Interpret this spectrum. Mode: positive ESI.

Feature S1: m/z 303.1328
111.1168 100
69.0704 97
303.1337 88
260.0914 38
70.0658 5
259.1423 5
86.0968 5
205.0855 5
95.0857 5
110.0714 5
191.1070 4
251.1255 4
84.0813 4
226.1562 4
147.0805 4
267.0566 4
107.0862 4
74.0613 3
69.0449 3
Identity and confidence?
The ion is best explained as C16H19N2O4+. Retention time: 7.3 min.
Peak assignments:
- 303.1337 = C16H19N2O4+ precursor
- 260.0914 = C14H14NO4+
- 205.0855 = C12H13O3+
- 191.1070 = C12H15O2+
- 147.0805 = C10H11O+
- 111.1168 = C8H15+
- 95.0857 = C7H11+
- 86.0968 = C5H12N+
- 84.0813 = C5H10N+
- 70.0658 = C4H8N+
- 69.0704 = C5H9+

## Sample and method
The study covers: Bacteria, Fungi
Acquired on: Q Exactive Plus
Study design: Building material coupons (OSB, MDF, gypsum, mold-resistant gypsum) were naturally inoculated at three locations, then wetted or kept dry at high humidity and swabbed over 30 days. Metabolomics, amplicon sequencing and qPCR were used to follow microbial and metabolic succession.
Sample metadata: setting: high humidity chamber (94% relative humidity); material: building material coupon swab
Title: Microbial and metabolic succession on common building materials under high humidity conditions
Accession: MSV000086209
